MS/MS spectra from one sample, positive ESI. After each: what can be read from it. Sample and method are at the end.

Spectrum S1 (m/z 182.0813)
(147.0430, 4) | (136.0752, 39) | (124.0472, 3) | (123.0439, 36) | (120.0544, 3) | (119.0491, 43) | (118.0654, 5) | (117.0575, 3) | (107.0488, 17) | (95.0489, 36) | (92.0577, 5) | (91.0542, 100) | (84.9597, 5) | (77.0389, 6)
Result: [M+H]+, C9H11NO3, OC(=O)C(N)Cc1ccc(O)cc1, Tyrosine [level 2]. Belongs to Organic acids and derivatives > Carboxylic acids and derivatives. Observed at 19 s.
Peaks:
  m/z 77.0389 C6H5+ phenyl
  m/z 91.0542 C7H7+ benzyl/tropylium
  m/z 95.0489 C6H7O+ from *c1ccc(O)cc1
  m/z 107.0488 C7H7O+ hydroxybenzyl
  m/z 119.0491 C8H7O+ (loss of CH5NO2)
  m/z 123.0439 C7H7O2+ (loss of C2H5NO)
  m/z 136.0752 C8H10NO+ tyrosine immonium

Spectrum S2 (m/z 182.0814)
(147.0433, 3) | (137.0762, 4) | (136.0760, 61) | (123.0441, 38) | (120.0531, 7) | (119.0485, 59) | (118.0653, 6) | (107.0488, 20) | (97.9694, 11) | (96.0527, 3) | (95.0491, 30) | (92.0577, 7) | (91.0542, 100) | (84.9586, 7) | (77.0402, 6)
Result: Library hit: Tyrosine; C9H11NO3; [M+H]+; NC(Cc1ccc(O)cc1)C(=O)O. Belongs to Organic acids and derivatives / Carboxylic acids and derivatives. Observed at 20 s.
Peaks:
  m/z 91.0542 C7H7+ benzyl/tropylium
  m/z 95.0491 C6H7O+ from *c1ccc(O)cc1
  m/z 107.0488 C7H7O+ hydroxybenzyl
  m/z 119.0485 C8H7O+ (loss of CH5NO2)
  m/z 123.0441 C7H7O2+ (loss of C2H5NO)
  m/z 136.0760 C8H10NO+ tyrosine immonium

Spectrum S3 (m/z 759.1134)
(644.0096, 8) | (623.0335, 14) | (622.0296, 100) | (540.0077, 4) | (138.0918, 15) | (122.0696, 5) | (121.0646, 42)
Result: C29H24FN8O14S+ fits the precursor and fragments; [M+H]+ of C29H23FN8O14S. Structure not assigned. Observed at 24 s.
Peaks:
  m/z 121.0646 C8H9O+
  m/z 644.0096 C23H11FN7O13S+ (loss of C6H13NO)

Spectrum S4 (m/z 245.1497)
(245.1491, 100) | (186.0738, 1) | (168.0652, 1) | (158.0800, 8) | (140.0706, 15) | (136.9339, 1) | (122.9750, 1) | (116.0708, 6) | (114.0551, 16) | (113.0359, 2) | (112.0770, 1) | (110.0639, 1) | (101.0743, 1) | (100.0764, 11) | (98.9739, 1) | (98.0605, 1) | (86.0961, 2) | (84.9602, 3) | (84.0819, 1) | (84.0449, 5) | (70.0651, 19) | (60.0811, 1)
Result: C11H21N2O4+; most likely C11H21N2O4 as [M]+. No structure assigned. Class: Carboxylic acids and derivatives. (p = 0.91). Observed at 27 s.
Peaks:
  m/z 60.0811 C3H10N+ (loss of C8H11NO4)
  m/z 70.0651 C4H8N+ (loss of C7H13NO4)
  m/z 84.0449 C4H6NO+ (loss of C7H15NO3)
  m/z 86.0961 C5H12N+ (loss of C6H9NO4)
  m/z 98.0605 C5H8NO+ (loss of C6H13NO3)
  m/z 100.0764 C5H10NO+ (loss of C6H11NO3)
  m/z 114.0551 C5H8NO2+ (loss of C6H13NO2)
  m/z 116.0708 C5H10NO2+ (loss of C6H11NO2)
  m/z 140.0706 C7H10NO2+ (loss of C4H11NO2)
  m/z 168.0652 C8H10NO3+ (loss of C3H11NO)
  m/z 245.1491 C11H21N2O4+ precursor
Possible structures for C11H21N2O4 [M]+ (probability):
  C[N+](C)(C)C(CO)C(=O)N1CCCC1C(=O)O (in silico): 0.18
  something else: 0.82

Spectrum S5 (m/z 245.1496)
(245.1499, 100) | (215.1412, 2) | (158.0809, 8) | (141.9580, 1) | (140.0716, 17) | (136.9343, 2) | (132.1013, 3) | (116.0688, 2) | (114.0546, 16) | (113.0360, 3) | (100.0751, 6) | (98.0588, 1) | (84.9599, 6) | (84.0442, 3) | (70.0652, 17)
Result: C11H21N2O4+; most likely C11H21N2O4 as [M]+. No structure assigned. Class: Carboxylic acids and derivatives. (p = 0.90). Observed at 29 s.
Peaks:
  m/z 70.0652 C4H8N+ (loss of C7H13NO4)
  m/z 84.0442 C4H6NO+ (loss of C7H15NO3)
  m/z 100.0751 C5H10NO+ (loss of C6H11NO3)
  m/z 114.0546 C5H8NO2+ (loss of C6H13NO2)
  m/z 132.1013 C6H14NO2+ (loss of C5H7NO2)
  m/z 140.0716 C7H10NO2+ (loss of C4H11NO2)
  m/z 158.0809 C7H12NO3+ (loss of C4H9NO)
  m/z 245.1499 C11H21N2O4+ precursor
Possible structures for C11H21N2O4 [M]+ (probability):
  C[N+](C)(C)C(CO)C(=O)N1CCCC1C(=O)O (in silico): 0.18
  something else: 0.82

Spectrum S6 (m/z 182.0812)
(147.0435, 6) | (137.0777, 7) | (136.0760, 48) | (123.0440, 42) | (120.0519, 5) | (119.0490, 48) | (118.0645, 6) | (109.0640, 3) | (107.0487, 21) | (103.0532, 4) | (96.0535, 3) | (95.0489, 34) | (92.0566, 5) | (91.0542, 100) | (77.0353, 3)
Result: [M+H]+, C9H11NO3, NC(Cc1ccc(O)cc1)C(=O)O, Tyrosine [level 2]. Compound class: Organic acids and derivatives / Carboxylic acids and derivatives. Observed at 33 s.
Peaks:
  m/z 91.0542 C7H7+ benzyl/tropylium
  m/z 95.0489 C6H7O+ from *c1ccc(O)cc1
  m/z 107.0487 C7H7O+ hydroxybenzyl
  m/z 109.0640 C7H9O+ from *Cc1ccc(O)cc1
  m/z 118.0645 C8H8N+ (loss of CH2O2 + H2O)
  m/z 119.0490 C8H7O+ (loss of CH5NO2)
  m/z 123.0440 C7H7O2+ (loss of C2H5NO)
  m/z 136.0760 C8H10NO+ tyrosine immonium
  m/z 147.0435 C9H7O2+ (loss of H2O + NH3)

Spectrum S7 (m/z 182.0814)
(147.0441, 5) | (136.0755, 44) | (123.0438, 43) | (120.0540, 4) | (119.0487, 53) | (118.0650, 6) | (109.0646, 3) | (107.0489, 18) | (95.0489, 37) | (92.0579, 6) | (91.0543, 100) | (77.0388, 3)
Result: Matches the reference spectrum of Tyrosine. Formula C9H11NO3, ion [M+H]+, structure NC(Cc1ccc(O)cc1)C(=O)O. Compound class: Carboxylic acids and derivatives. Observed at 35 s.
Peaks:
  m/z 77.0388 C6H5+ phenyl
  m/z 91.0543 C7H7+ benzyl/tropylium
  m/z 95.0489 C6H7O+ from *c1ccc(O)cc1
  m/z 107.0489 C7H7O+ hydroxybenzyl
  m/z 109.0646 C7H9O+ from *Cc1ccc(O)cc1
  m/z 118.0650 C8H8N+ (loss of CH2O2 + H2O)
  m/z 119.0487 C8H7O+ (loss of CH5NO2)
  m/z 123.0438 C7H7O2+ (loss of C2H5NO)
  m/z 136.0755 C8H10NO+ tyrosine immonium
  m/z 147.0441 C9H7O2+ (loss of H2O + NH3)

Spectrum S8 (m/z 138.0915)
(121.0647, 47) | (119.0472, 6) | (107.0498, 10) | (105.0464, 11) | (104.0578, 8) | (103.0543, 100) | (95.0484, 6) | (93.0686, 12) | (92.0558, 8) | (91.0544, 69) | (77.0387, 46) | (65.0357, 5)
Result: [M+H]+, C8H11NO, NCCc1ccc(O)cc1, Tyramine [level 2]. Belongs to Benzenoids / Benzene and substituted derivatives. Observed at 36 s.
Peaks:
  m/z 77.0387 C6H5+ phenyl
  m/z 91.0544 C7H7+ benzyl/tropylium
  m/z 95.0484 C6H7O+ (loss of C2H5N)
  m/z 103.0543 C8H7+ (loss of H2O + NH3)
  m/z 121.0647 C8H9O+ (loss of NH3)

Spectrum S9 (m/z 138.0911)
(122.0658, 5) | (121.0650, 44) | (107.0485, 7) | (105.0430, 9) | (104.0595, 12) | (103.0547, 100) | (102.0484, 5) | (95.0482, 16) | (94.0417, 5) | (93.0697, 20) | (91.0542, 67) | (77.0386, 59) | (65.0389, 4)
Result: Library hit: Tyramine; C8H11NO; [M+H]+; NCCc1ccc(O)cc1. Class: Benzenoids / Benzene and substituted derivatives. Observed at 37 s.
Peaks:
  m/z 77.0386 C6H5+ phenyl
  m/z 91.0542 C7H7+ benzyl/tropylium
  m/z 93.0697 C7H9+ (loss of CH3NO)
  m/z 95.0482 C6H7O+ (loss of C2H5N)
  m/z 103.0547 C8H7+ (loss of H2O + NH3)
  m/z 121.0650 C8H9O+ (loss of NH3)

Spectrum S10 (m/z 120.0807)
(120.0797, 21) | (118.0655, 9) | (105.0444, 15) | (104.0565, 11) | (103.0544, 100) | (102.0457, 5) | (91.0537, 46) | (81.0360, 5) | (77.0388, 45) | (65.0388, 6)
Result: Composition C8H10N+; not identified further. (p = 1.00). Observed at 73 s.
Peaks:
  m/z 65.0388 C5H5+ (loss of C3H5N)
  m/z 77.0388 C6H5+ (loss of C2H5N)
  m/z 91.0537 C7H7+ (loss of CH3N)
  m/z 103.0544 C8H7+ (loss of NH3)
  m/z 120.0797 C8H10N+ precursor

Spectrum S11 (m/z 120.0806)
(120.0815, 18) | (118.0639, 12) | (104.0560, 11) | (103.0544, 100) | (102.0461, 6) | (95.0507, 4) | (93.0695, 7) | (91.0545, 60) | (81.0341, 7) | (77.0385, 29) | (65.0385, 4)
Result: Composition C8H10N+; not identified further. (p = 1.00). Observed at 74 s.
Peaks:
  m/z 65.0385 C5H5+ (loss of C3H5N)
  m/z 77.0385 C6H5+ (loss of C2H5N)
  m/z 91.0545 C7H7+ (loss of CH3N)
  m/z 93.0695 C7H9+ (loss of HCN)
  m/z 103.0544 C8H7+ (loss of NH3)
  m/z 120.0815 C8H10N+ precursor

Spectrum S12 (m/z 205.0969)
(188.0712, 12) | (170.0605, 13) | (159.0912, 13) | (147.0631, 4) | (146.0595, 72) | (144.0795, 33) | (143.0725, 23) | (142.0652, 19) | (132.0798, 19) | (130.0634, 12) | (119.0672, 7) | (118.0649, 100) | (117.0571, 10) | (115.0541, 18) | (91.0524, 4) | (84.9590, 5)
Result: Putatively Tryptophan (C11H12N2O2, [M+H]+): NC(Cc1c[nH]c2ccccc12)C(=O)O. Class: Organoheterocyclic compounds / Indoles and derivatives. Observed at 165 s.
Peaks:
  m/z 115.0541 C9H7+ (loss of C2H6N2O2)
  m/z 118.0649 C8H8N+ from *c1c[nH]c2ccccc12
  m/z 132.0798 C9H10N+ from *Cc1c[nH]c2ccccc12
  m/z 142.0652 C10H8N+ (loss of CH5NO2)
  m/z 143.0725 C10H9N+•
  m/z 146.0595 C9H8NO+ (loss of C2H5NO)
  m/z 159.0912 C10H11N2+ tryptophan immonium
  m/z 170.0605 C11H8NO+ (loss of H2O + NH3)
  m/z 188.0712 C11H10NO2+ (loss of NH3)

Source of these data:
Organism: Acinonyx jubatus
MS platform: maXis
Preparation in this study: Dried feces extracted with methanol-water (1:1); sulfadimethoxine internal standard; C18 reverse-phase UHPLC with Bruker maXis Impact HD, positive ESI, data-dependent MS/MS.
Health: healthy
Treatment: diet change to new meat diet
Material: feces
Time: DAY 5
Method: C18 positive ESI maXis
Dataset: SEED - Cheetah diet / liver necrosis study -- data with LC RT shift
